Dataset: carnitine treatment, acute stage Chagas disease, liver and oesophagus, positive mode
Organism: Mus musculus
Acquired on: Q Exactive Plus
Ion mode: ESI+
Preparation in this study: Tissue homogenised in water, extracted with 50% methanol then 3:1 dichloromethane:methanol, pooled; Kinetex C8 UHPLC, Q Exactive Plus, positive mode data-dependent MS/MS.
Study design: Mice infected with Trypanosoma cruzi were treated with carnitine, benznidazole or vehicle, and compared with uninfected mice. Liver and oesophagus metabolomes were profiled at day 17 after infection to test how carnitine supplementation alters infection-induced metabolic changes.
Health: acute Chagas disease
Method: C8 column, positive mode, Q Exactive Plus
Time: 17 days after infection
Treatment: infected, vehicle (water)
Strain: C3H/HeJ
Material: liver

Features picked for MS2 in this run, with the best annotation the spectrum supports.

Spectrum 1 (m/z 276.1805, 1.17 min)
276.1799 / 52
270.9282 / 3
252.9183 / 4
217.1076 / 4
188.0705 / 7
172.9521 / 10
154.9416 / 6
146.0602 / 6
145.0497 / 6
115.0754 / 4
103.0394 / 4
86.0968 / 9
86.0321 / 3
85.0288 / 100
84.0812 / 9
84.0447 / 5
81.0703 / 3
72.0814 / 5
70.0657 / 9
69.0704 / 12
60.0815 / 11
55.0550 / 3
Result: Lipid: CAR 6:0;O (C13H25NO5, [M+H]+).
Peak formulas, by exact mass: 276.1799: C13H26NO5+ precursor; 146.0602: C9H8NO+; 145.0497: C6H9O4+; 115.0754: C6H11O2+; 103.0394: C4H7O3+; 86.0968: C5H12N+; 85.0288: C4H5O2+; 84.0812: C5H10N+; 84.0447: C4H6NO+; 72.0814: C4H10N+; 70.0657: C4H8N+; 69.0704: C5H9+; 60.0815: C3H10N+

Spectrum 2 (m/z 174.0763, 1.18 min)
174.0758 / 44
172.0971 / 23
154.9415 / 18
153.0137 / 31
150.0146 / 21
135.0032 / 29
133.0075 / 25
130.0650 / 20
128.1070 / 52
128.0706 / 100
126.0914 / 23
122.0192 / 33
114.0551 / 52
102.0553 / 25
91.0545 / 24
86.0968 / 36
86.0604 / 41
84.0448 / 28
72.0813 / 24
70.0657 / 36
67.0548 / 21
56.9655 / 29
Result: The ion is C7H12NO4+. Estimated probability 0.97.
Chance of each structure for C7H11NO4 [M+H]+: Oxaceprol, CC(=O)N1CC(O)CC1C(=O)O (0.07); 2-acetamido-5-oxopentanoic acid, CC(=O)NC(CCC=O)C(=O)O (0.04); not listed (0.89)
Peak formulas, by exact mass: 174.0758: C7H12NO4+ precursor; 128.0706: C6H10NO2+ (loss of CH2O2); 114.0551: C5H8NO2+ (loss of C2H4O2); 102.0553: C4H8NO2+ (loss of C3H4O2); 86.0968: C5H12N+ (loss of C2O4); 86.0604: C4H8NO+ (loss of C3H4O3); 84.0448: C4H6NO+ (loss of C3H6O3); 72.0813: C4H10N+; 70.0657: C4H8N+; 67.0548: C5H7+

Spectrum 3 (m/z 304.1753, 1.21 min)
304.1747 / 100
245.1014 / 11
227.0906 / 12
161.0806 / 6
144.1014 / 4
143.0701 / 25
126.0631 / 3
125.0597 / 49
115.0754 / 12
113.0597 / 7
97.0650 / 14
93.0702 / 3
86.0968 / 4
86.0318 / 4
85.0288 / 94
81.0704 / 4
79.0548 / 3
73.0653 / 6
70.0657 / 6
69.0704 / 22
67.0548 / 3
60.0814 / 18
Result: Level 3: CAR 7:1;O2 | C14H25NO6 | [M+H]+.
Peak formulas, by exact mass: 304.1747: C14H26NO6+ precursor; 245.1014: C11H17O6+ (loss of C3H9N); 161.0806: C7H13O4+; 144.1014: C7H14NO2+; 143.0701: C7H11O3+; 125.0597: C7H9O2+; 115.0754: C6H11O2+; 113.0597: C6H9O2+; 97.0650: C6H9O+; 86.0968: C5H12N+; 85.0288: C4H5O2+; 73.0653: C4H9O+; 70.0657: C4H8N+; 69.0704: C5H9+; 60.0814: C3H10N+

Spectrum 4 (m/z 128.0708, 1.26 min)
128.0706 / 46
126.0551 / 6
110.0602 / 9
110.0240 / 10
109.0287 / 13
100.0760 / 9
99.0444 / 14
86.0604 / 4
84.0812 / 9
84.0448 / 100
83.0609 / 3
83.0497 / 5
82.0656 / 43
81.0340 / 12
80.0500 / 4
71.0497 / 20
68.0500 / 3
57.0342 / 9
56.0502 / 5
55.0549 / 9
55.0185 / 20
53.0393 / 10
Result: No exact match. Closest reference: Monomethyl glutaric acid, COC(=O)CCCC(=O)O ([M+H-H2O]+ 129.0546), shifted by -0.9840 (+HN -O). Ion formula C6H10NO2+. The formula is firmer than the structure.
Peak formulas, by exact mass: 128.0706: C6H10NO2+ precursor; 110.0602: C6H8NO+ (loss of H2O); 99.0444: C5H7O2+ (loss of CH3N); 84.0448: C4H6NO+ (loss of C2H4O); 83.0497: C5H7O+ (loss of CH3NO); 82.0656: C5H8N+ (loss of CH2O2); 81.0340: C5H5O+ (loss of CH5NO); 80.0500: C5H6N+ (loss of CH4O2); 71.0497: C4H7O+ (loss of C2H3NO); 68.0500: C4H6N+ (loss of C2H4O2); 57.0342: C3H5O+ (loss of C3H5NO); 56.0502: C3H6N+ (loss of C3H4O2); 55.0549: C4H7+ (loss of C2H3NO2); 55.0185: C3H3O+ (loss of C3H7NO); 53.0393: C4H5+ (loss of C2H5NO2)

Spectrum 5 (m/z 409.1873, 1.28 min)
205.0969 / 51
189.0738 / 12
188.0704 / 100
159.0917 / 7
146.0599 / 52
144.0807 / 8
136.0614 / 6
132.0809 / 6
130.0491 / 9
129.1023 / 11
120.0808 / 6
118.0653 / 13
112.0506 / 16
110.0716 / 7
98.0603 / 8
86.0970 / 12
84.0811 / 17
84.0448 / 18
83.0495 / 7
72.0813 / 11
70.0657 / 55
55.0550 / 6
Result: The ion is C22H25N4O4+. Class: Indoles and derivatives. Estimated probability 1.00.
Peak formulas, by exact mass: 205.0969: C11H13N2O2+; 188.0704: C11H10NO2+; 159.0917: C10H11N2+; 146.0599: C9H8NO+; 144.0807: C10H10N+; 136.0614: C4H10NO4+; 132.0809: C9H10N+; 129.1023: C6H13N2O+; 120.0808: C8H10N+; 118.0653: C8H8N+; 112.0506: C4H6N3O+; 110.0716: C5H8N3+; 98.0603: C5H8NO+; 86.0970: C5H12N+; 84.0811: C5H10N+; 84.0448: C4H6NO+; 83.0495: C5H7O+; 72.0813: C4H10N+; 70.0657: C4H8N+; 55.0550: C4H7+

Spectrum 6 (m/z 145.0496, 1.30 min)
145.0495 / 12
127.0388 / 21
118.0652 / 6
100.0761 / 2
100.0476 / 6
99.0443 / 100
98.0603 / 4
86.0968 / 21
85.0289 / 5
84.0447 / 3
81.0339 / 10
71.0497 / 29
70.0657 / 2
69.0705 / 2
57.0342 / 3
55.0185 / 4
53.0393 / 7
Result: C6H9O4+ fits the precursor and fragments; [M+H]+ of C6H8O4. Structure not assigned.
Peak formulas, by exact mass: 145.0495: C6H9O4+ precursor; 127.0388: C6H7O3+ (loss of H2O); 99.0443: C5H7O2+ (loss of CH2O2); 85.0289: C4H5O2+ (loss of C2H4O2); 81.0339: C5H5O+ (loss of CH2O2 + H2O); 71.0497: C4H7O+ (loss of C2H2O3); 53.0393: C4H5+ (loss of C2H4O4)

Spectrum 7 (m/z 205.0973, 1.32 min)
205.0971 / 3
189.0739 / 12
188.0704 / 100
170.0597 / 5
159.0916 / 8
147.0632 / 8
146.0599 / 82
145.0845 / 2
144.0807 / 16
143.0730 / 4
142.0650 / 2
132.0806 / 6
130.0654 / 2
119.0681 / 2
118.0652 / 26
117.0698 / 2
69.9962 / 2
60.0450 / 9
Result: Neutral formula C11H12N2O2 ([M+H]+); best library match Tryptophan, SMILES NC(Cc1c[nH]c2ccccc12)C(=O)O. The spectrum does not separate it from O=C(O)CNCc1c[nH]c2ccccc12. (Organoheterocyclic compounds / Indoles and derivatives).
Peak formulas, by exact mass: 205.0971: C11H13N2O2+ precursor; 188.0704: C11H10NO2+ (loss of NH3); 170.0597: C11H8NO+ (loss of H2O + NH3); 159.0916: C10H11N2+ (loss of CH2O2); 146.0599: C9H8NO+ (loss of C2H5NO); 144.0807: C10H10N+ (loss of CH3NO2); 142.0650: C10H8N+ (loss of CH5NO2); 132.0806: C9H10N+ (loss of C2H3NO2); 130.0654: C9H8N+ (loss of C2H5NO2); 118.0652: C8H8N+ (loss of C3H5NO2); 117.0698: C9H9+ (loss of C2H4N2O2)

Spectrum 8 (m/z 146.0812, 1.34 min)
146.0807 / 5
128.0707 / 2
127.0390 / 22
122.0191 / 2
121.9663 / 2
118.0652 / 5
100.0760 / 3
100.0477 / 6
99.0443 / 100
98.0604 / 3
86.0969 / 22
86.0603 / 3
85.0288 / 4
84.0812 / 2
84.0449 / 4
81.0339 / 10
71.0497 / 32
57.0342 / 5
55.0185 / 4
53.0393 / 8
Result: The ion is C6H12NO3+. Estimated probability 0.94.
Peak formulas, by exact mass: 146.0807: C6H12NO3+ precursor; 99.0443: C5H7O2+ (loss of CH5NO); 85.0288: C4H5O2+ (loss of C2H7NO); 84.0449: C4H6NO+ (loss of C2H6O2); 81.0339: C5H5O+ (loss of CH7NO2); 71.0497: C4H7O+ (loss of C2H5NO2); 57.0342: C3H5O+ (loss of C3H7NO2); 53.0393: C4H5+ (loss of C2H7NO3)
